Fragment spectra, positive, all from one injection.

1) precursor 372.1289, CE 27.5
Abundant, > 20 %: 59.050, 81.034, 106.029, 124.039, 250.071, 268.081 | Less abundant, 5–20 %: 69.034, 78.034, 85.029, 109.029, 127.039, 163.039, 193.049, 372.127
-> Ion formula C16H22NO9+; adduct and structure open. (p = 1.00).
Annotated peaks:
  372.127 C16H22NO9+ precursor
  268.081 C12H14NO6+
  250.071 C12H12NO5+
  193.049 C10H9O4+
  163.039 C9H7O3+
  127.039 C6H7O3+
  124.039 C6H6NO2+
  109.029 C6H5O2+
  106.029 C6H4NO+
  85.029 C4H5O2+
  81.034 C5H5O+
  78.034 C5H4N+
  69.034 C4H5O+
  59.050 C3H7O+

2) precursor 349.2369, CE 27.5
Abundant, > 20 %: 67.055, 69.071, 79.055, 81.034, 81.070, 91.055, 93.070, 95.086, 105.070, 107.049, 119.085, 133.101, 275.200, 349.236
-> Ion formula C21H33O4+; adduct and structure open. (p = 1.00).
Ranked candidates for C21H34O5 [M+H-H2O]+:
  CCC=CCC1C(=O)C=CC1CCCCCCCC(=O)OCC(O)CO, p=0.38
  none of these, p=0.62
Annotated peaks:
  349.236 C21H33O4+ precursor
  275.200 C18H27O2+
  133.101 C10H13+
  119.085 C9H11+
  107.049 C7H7O+
  105.070 C8H9+
  95.086 C7H11+
  93.070 C7H9+
  91.055 C7H7+
  81.070 C6H9+
  81.034 C5H5O+
  79.055 C6H7+
  69.071 C5H9+
  67.055 C5H7+

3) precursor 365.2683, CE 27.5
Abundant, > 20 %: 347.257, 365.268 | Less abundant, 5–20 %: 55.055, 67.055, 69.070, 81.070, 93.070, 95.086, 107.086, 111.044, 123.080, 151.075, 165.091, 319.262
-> Ion formula C22H37O4+; adduct and structure open. (p = 0.99).
Annotated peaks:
  365.268 C22H37O4+ precursor
  347.257 C22H35O3+
  319.262 C21H35O2+
  165.091 C10H13O2+
  151.075 C9H11O2+
  123.080 C8H11O+
  111.044 C6H7O2+
  107.086 C8H11+
  95.086 C7H11+
  93.070 C7H9+
  81.070 C6H9+
  69.070 C5H9+
  67.055 C5H7+
  55.055 C4H7+

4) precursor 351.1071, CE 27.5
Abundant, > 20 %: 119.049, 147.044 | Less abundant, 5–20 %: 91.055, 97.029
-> Ion formula C17H19O8+; adduct and structure open. (p = 1.00).
Annotated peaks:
  147.044 C9H7O2+
  119.049 C8H7O+
  97.029 C5H5O2+
  91.055 C7H7+

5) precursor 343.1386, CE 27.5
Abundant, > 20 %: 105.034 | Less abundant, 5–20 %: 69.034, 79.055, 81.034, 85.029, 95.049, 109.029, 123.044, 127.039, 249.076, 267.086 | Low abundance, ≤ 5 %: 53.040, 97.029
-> C16H23O8+; most likely C16H22O8 as [M+H]+. No structure assigned. (p = 0.99).
Annotated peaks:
  267.086 C13H15O6+
  249.076 C13H13O5+
  127.039 C6H7O3+
  123.044 C7H7O2+
  109.029 C6H5O2+
  105.034 C7H5O+
  97.029 C5H5O2+
  95.049 C6H7O+
  85.029 C4H5O2+
  81.034 C5H5O+
  79.055 C6H7+
  69.034 C4H5O+

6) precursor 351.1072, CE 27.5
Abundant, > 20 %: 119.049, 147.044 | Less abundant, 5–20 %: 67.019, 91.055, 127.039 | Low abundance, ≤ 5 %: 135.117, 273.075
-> Ion formula C17H19O8+; adduct and structure open. (p = 1.00).
Annotated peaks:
  147.044 C9H7O2+
  127.039 C6H7O3+
  119.049 C8H7O+
  91.055 C7H7+
  67.019 C4H3O+

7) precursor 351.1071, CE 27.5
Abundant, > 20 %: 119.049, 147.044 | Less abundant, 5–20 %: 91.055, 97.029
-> Ion formula C17H19O8+; adduct and structure open. (p = 1.00).
Annotated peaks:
  147.044 C9H7O2+
  119.049 C8H7O+
  97.029 C5H5O2+
  91.055 C7H7+

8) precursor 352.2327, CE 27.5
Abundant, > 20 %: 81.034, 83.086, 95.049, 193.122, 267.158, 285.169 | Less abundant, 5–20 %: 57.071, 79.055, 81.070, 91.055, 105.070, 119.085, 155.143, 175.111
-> C16H34NO7+; most likely C16H30O7 as [M+NH4]+. No structure assigned. (p = 0.96).
Annotated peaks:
  285.169 C15H25O5+
  267.158 C15H23O4+
  193.122 C12H17O2+
  175.111 C12H15O+
  155.143 C10H19O+
  119.085 C9H11+
  105.070 C8H9+
  95.049 C6H7O+
  91.055 C7H7+
  83.086 C6H11+
  81.070 C6H9+
  81.034 C5H5O+
  79.055 C6H7+
  57.071 C4H9+

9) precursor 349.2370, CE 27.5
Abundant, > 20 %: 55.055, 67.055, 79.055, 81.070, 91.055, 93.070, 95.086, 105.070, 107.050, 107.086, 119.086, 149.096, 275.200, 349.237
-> Ion formula C21H33O4+; adduct and structure open. (p = 1.00).
Ranked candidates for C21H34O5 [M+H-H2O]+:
  CCC=CCC1C(=O)C=CC1CCCCCCCC(=O)OCC(O)CO, p=0.38
  none of these, p=0.62
Annotated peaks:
  349.237 C21H33O4+ precursor
  275.200 C18H27O2+
  149.096 C10H13O+
  119.086 C9H11+
  107.086 C8H11+
  107.050 C7H7O+
  105.070 C8H9+
  95.086 C7H11+
  93.070 C7H9+
  91.055 C7H7+
  81.070 C6H9+
  79.055 C6H7+
  67.055 C5H7+
  55.055 C4H7+

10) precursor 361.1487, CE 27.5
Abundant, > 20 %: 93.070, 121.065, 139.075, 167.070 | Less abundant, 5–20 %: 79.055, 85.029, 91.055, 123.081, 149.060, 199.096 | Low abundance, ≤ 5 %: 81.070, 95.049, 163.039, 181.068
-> C16H25O9+; most likely C16H24O9 as [M+H]+. No structure assigned. (p = 0.95).
Ranked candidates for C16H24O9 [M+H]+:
  COC(=O)C1=COC(OC2OC(CO)C(O)C(O)C2O)C2CCCC12 (in silico), p=0.13
  none of these, p=0.87
Annotated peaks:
  199.096 C10H15O4+
  167.070 C9H11O3+
  149.060 C9H9O2+
  139.075 C8H11O2+
  123.081 C8H11O+
  121.065 C8H9O+
  95.049 C6H7O+
  93.070 C7H9+
  91.055 C7H7+
  85.029 C4H5O2+
  79.055 C6H7+

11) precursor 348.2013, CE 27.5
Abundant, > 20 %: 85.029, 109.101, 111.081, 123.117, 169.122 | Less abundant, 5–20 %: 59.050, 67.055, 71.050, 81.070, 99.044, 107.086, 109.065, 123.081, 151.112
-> C16H30NO7+; most likely C16H26O7 as [M+NH4]+. No structure assigned. (p = 0.98).
Annotated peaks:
  169.122 C10H17O2+
  151.112 C10H15O+
  123.117 C9H15+
  123.081 C8H11O+
  111.081 C7H11O+
  109.101 C8H13+
  109.065 C7H9O+
  107.086 C8H11+
  99.044 C5H7O2+
  85.029 C4H5O2+
  81.070 C6H9+
  71.050 C4H7O+
  67.055 C5H7+
  59.050 C3H7O+

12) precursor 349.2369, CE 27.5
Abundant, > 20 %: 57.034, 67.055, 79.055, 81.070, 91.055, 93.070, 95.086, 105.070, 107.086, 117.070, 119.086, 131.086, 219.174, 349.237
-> Ion formula C21H33O4+; adduct and structure open. (p = 0.98).
Annotated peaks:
  349.237 C21H33O4+ precursor
  219.174 C15H23O+
  131.086 C10H11+
  119.086 C9H11+
  117.070 C9H9+
  107.086 C8H11+
  105.070 C8H9+
  95.086 C7H11+
  93.070 C7H9+
  91.055 C7H7+
  81.070 C6H9+
  79.055 C6H7+
  67.055 C5H7+
  57.034 C3H5O+

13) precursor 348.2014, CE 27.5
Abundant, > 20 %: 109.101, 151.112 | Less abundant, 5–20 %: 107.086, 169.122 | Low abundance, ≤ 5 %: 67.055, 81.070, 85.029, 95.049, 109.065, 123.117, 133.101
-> Ion formula C16H30NO7+; adduct and structure open. (p = 1.00).
Annotated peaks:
  169.122 C10H17O2+
  151.112 C10H15O+
  133.101 C10H13+
  123.117 C9H15+
  109.101 C8H13+
  107.086 C8H11+

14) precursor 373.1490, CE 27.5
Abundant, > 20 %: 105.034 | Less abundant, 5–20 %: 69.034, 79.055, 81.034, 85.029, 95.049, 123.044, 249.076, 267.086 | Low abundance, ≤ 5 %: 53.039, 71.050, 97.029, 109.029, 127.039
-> C17H25O9+; most likely C17H24O9 as [M+H]+. No structure assigned. (p = 0.99).
Annotated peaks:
  267.086 C13H15O6+
  127.039 C6H7O3+
  123.044 C7H7O2+
  109.029 C6H5O2+
  105.034 C7H5O+
  97.029 C5H5O2+
  95.049 C6H7O+
  85.029 C4H5O2+
  81.034 C5H5O+
  79.055 C6H7+
  69.034 C4H5O+

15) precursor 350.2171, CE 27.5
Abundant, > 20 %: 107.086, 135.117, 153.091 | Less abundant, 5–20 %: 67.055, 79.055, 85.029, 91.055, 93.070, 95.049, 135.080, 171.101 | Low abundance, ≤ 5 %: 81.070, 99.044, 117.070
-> C16H32NO7+; most likely C16H28O7 as [M+NH4]+. No structure assigned. Likely class: Prenol lipids. (p = 0.97).
Annotated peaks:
  171.101 C9H15O3+
  153.091 C9H13O2+
  135.117 C10H15+
  135.080 C9H11O+
  117.070 C9H9+
  107.086 C8H11+
  99.044 C5H7O2+
  95.049 C6H7O+
  93.070 C7H9+
  91.055 C7H7+
  85.029 C4H5O2+
  81.070 C6H9+
  79.055 C6H7+
  67.055 C5H7+

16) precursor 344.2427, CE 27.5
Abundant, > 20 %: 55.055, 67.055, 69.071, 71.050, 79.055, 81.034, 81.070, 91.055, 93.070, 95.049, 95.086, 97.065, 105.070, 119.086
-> C18H34NO5+; most likely C18H30O5 as [M+NH4]+. No structure assigned. (p = 0.95).
Annotated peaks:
  119.086 C9H11+
  105.070 C8H9+
  97.065 C6H9O+
  95.086 C7H11+
  95.049 C6H7O+
  93.070 C7H9+
  91.055 C7H7+
  81.070 C6H9+
  81.034 C5H5O+
  79.055 C6H7+
  71.050 C4H7O+
  69.071 C5H9+
  67.055 C5H7+
  55.055 C4H7+

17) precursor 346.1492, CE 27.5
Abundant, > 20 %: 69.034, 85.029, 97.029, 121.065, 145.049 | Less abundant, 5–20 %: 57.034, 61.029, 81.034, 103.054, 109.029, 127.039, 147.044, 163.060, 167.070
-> C15H24NO8+; most likely C15H20O8 as [M+NH4]+. No structure assigned. (p = 1.00).
Ranked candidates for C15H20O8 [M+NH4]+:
  3-phenyllactyl-glucose, O=C(OC1OC(CO)C(O)C(O)C1O)C(O)Cc1ccccc1, p=0.14
  O=C(O)C(Cc1ccccc1)OC1OC(CO)C(O)C(O)C1O (in silico), p=0.06
  O=C(O)C(COC1OC(CO)C(O)C(O)C1O)c1ccccc1, p=0.03
  none of these, p=0.77
Annotated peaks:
  167.070 C9H11O3+
  163.060 C6H11O5+
  147.044 C9H7O2+
  145.049 C6H9O4+
  127.039 C6H7O3+
  121.065 C8H9O+
  109.029 C6H5O2+
  103.054 C8H7+
  97.029 C5H5O2+
  85.029 C4H5O2+
  81.034 C5H5O+
  69.034 C4H5O+
  61.029 C2H5O2+
  57.034 C3H5O+

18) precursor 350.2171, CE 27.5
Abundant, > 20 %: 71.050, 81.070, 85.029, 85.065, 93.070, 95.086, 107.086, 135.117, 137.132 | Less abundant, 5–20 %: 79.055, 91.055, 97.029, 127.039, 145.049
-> C16H32NO7+; most likely C16H28O7 as [M+NH4]+. No structure assigned. (p = 0.93).
Ranked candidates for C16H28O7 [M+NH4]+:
  CC(C)C1(OC2OC(CO)C(O)C(O)C2O)CC=C(CO)CC1, p=0.05
  CC(C)=CCC(O)C(C)=CCOC1OC(CO)C(O)C(O)C1O, p=0.05
  none of these, p=0.90
Annotated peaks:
  145.049 C6H9O4+
  137.132 C10H17+
  135.117 C10H15+
  127.039 C6H7O3+
  107.086 C8H11+
  97.029 C5H5O2+
  95.086 C7H11+
  93.070 C7H9+
  91.055 C7H7+
  85.065 C5H9O+
  85.029 C4H5O2+
  81.070 C6H9+
  79.055 C6H7+
  71.050 C4H7O+

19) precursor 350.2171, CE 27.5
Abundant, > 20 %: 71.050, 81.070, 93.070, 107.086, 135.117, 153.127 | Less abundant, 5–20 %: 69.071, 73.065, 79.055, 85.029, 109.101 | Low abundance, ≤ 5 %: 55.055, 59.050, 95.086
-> C16H32NO7+; most likely C16H28O7 as [M+NH4]+. No structure assigned. (p = 0.99).
Annotated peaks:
  153.127 C10H17O+
  135.117 C10H15+
  109.101 C8H13+
  107.086 C8H11+
  95.086 C7H11+
  93.070 C7H9+
  85.029 C4H5O2+
  81.070 C6H9+
  79.055 C6H7+
  73.065 C4H9O+
  71.050 C4H7O+
  69.071 C5H9+

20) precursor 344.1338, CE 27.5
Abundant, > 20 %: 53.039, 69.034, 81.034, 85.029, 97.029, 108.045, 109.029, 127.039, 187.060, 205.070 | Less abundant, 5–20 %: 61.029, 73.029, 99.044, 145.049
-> Ion formula C15H22NO8+; adduct and structure open. (p = 1.00).
Annotated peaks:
  205.070 C8H13O6+
  187.060 C8H11O5+
  145.049 C6H9O4+
  127.039 C6H7O3+
  109.029 C6H5O2+
  99.044 C5H7O2+
  97.029 C5H5O2+
  85.029 C4H5O2+
  81.034 C5H5O+
  73.029 C3H5O2+
  69.034 C4H5O+
  61.029 C2H5O2+
  53.039 C4H5+

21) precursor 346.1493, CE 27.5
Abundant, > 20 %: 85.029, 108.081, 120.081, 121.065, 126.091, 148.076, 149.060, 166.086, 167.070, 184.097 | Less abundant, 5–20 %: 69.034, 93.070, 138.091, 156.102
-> Ion formula C15H24NO8+; adduct and structure open. (p = 1.00).
Annotated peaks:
  184.097 C9H14NO3+
  167.070 C9H11O3+
  166.086 C9H12NO2+
  156.102 C8H14NO2+
  149.060 C9H9O2+
  148.076 C9H10NO+
  138.091 C8H12NO+
  126.091 C7H12NO+
  121.065 C8H9O+
  120.081 C8H10N+
  108.081 C7H10N+
  93.070 C7H9+
  85.029 C4H5O2+
  69.034 C4H5O+

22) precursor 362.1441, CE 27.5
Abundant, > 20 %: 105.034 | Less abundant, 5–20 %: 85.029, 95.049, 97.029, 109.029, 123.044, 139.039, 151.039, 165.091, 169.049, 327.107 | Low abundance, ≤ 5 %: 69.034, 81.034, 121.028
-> C15H24NO9+; most likely C15H20O9 as [M+NH4]+. No structure assigned. (p = 0.96).
Annotated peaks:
  327.107 C15H19O8+
  169.049 C8H9O4+
  165.091 C10H13O2+
  151.039 C8H7O3+
  139.039 C7H7O3+
  123.044 C7H7O2+
  121.028 C7H5O2+
  109.029 C6H5O2+
  105.034 C7H5O+
  97.029 C5H5O2+
  95.049 C6H7O+
  85.029 C4H5O2+

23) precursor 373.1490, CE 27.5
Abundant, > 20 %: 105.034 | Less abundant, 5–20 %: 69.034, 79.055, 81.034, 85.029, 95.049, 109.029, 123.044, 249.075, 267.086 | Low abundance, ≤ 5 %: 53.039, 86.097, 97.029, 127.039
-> C17H25O9+; most likely C17H24O9 as [M+H]+. No structure assigned. (p = 0.99).
Annotated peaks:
  267.086 C13H15O6+
  127.039 C6H7O3+
  123.044 C7H7O2+
  109.029 C6H5O2+
  105.034 C7H5O+
  95.049 C6H7O+
  85.029 C4H5O2+
  81.034 C5H5O+
  79.055 C6H7+
  69.034 C4H5O+

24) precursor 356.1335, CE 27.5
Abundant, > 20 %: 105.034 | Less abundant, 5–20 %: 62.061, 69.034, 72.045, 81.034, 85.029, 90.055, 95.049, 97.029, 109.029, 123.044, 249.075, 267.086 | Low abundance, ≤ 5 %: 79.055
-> C16H22NO8+; most likely C16H21NO8 as [M+H]+. No structure assigned. (p = 0.94).
Ranked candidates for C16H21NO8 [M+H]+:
  O=CNCCOC1OC(COC(=O)c2ccccc2)C(O)C(O)C1O (in silico), p=0.20
  none of these, p=0.80
Annotated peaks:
  267.086 C13H15O6+
  249.075 C13H13O5+
  123.044 C7H7O2+
  109.029 C6H5O2+
  105.034 C7H5O+
  97.029 C5H5O2+
  95.049 C6H7O+
  90.055 C3H8NO2+
  85.029 C4H5O2+
  81.034 C5H5O+
  79.055 C6H7+
  72.045 C3H6NO+
  69.034 C4H5O+
  62.061 C2H8NO+

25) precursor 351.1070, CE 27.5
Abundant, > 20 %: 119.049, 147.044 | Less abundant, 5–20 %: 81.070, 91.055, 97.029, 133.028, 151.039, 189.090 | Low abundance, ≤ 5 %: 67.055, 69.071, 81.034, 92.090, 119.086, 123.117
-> Ion formula C17H19O8+; adduct and structure open. (p = 1.00).
Annotated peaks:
  189.090 C12H13O2+
  151.039 C8H7O3+
  147.044 C9H7O2+
  133.028 C8H5O2+
  119.049 C8H7O+
  97.029 C5H5O2+
  91.055 C7H7+
  81.070 C6H9+
  81.034 C5H5O+

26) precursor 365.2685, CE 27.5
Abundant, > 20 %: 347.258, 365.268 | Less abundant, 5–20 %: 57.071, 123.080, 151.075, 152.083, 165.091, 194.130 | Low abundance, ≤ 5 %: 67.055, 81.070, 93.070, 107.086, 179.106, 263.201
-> Ion formula C22H37O4+; adduct and structure open. (p = 1.00).
Annotated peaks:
  365.268 C22H37O4+ precursor
  347.258 C22H35O3+
  263.201 C17H27O2+
  194.130 C12H18O2+•
  179.106 C11H15O2+
  165.091 C10H13O2+
  152.083 C9H12O2+•
  151.075 C9H11O2+
  123.080 C8H11O+
  107.086 C8H11+
  93.070 C7H9+
  81.070 C6H9+
  67.055 C5H7+
  57.071 C4H9+

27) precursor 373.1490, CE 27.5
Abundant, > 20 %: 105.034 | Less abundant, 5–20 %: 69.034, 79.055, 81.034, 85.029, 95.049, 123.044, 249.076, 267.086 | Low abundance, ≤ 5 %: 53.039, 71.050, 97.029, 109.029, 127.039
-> C17H25O9+; most likely C17H24O9 as [M+H]+. No structure assigned. Likely class: Organooxygen compounds. (p = 0.99).
Annotated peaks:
  267.086 C13H15O6+
  127.039 C6H7O3+
  123.044 C7H7O2+
  109.029 C6H5O2+
  105.034 C7H5O+
  97.029 C5H5O2+
  95.049 C6H7O+
  85.029 C4H5O2+
  81.034 C5H5O+
  79.055 C6H7+
  69.034 C4H5O+

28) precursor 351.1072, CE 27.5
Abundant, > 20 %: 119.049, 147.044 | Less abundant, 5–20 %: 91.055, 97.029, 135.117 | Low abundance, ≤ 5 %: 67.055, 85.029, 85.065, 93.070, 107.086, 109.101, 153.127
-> Ion formula C17H19O8+; adduct and structure open. Likely class: Cinnamic acids and derivatives. (p = 1.00).
Annotated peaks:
  147.044 C9H7O2+
  135.117 C10H15+
  119.049 C8H7O+
  107.086 C8H11+
  97.029 C5H5O2+
  93.070 C7H9+
  91.055 C7H7+
  85.029 C4H5O2+

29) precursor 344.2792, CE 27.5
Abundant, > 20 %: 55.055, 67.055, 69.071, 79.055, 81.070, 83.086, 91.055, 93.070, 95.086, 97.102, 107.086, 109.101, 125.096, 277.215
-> C19H38NO4+; most likely C19H34O4 as [M+NH4]+. No structure assigned. (p = 0.97).
Annotated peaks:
  125.096 C8H13O+
  109.101 C8H13+
  107.086 C8H11+
  97.102 C7H13+
  95.086 C7H11+
  93.070 C7H9+
  91.055 C7H7+
  83.086 C6H11+
  81.070 C6H9+
  79.055 C6H7+
  69.071 C5H9+
  67.055 C5H7+
  55.055 C4H7+

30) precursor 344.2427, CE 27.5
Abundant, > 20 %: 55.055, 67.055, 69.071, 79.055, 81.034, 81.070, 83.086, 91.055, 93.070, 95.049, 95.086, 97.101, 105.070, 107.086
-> C18H34NO5+; most likely C18H30O5 as [M+NH4]+. No structure assigned. (p = 0.95).
Annotated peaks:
  107.086 C8H11+
  105.070 C8H9+
  97.101 C7H13+
  95.086 C7H11+
  95.049 C6H7O+
  93.070 C7H9+
  91.055 C7H7+
  83.086 C6H11+
  81.070 C6H9+
  81.034 C5H5O+
  79.055 C6H7+
  69.071 C5H9+
  67.055 C5H7+
  55.055 C4H7+

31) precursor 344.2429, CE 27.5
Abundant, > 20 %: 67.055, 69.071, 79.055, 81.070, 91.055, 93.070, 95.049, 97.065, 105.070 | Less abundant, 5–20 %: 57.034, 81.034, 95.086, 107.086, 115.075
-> C18H34NO5+; most likely C18H30O5 as [M+NH4]+. No structure assigned. (p = 0.98).
Annotated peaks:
  115.075 C6H11O2+
  107.086 C8H11+
  105.070 C8H9+
  97.065 C6H9O+
  95.086 C7H11+
  95.049 C6H7O+
  93.070 C7H9+
  91.055 C7H7+
  81.070 C6H9+
  81.034 C5H5O+
  79.055 C6H7+
  69.071 C5H9+
  67.055 C5H7+
  57.034 C3H5O+

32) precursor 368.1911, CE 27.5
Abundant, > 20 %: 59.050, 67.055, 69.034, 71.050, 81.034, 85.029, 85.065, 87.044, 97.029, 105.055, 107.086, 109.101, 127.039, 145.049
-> C15H30NO9+; most likely C15H26O9 as [M+NH4]+. No structure assigned. (p = 0.99).
Annotated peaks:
  145.049 C6H9O4+
  127.039 C6H7O3+
  109.101 C8H13+
  107.086 C8H11+
  105.055 C4H9O3+
  97.029 C5H5O2+
  87.044 C4H7O2+
  85.065 C5H9O+
  85.029 C4H5O2+
  81.034 C5H5O+
  71.050 C4H7O+
  69.034 C4H5O+
  67.055 C5H7+
  59.050 C3H7O+

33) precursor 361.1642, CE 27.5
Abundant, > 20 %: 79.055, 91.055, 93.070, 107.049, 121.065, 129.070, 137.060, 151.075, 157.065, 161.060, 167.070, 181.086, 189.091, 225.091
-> Ion formula C20H25O6+; adduct and structure open. (p = 1.00).
Annotated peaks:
  225.091 C15H13O2+
  189.091 C12H13O2+
  181.086 C10H13O3+
  167.070 C9H11O3+
  161.060 C10H9O2+
  157.065 C11H9O+
  151.075 C9H11O2+
  137.060 C8H9O2+
  129.070 C10H9+
  121.065 C8H9O+
  107.049 C7H7O+
  93.070 C7H9+
  91.055 C7H7+
  79.055 C6H7+

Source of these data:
Source given for the study: Prunus persica
Mass spectrometer: Q Exactive
Study: Reference metabolome of Prunus persica, several tissues, redundant spectra removed
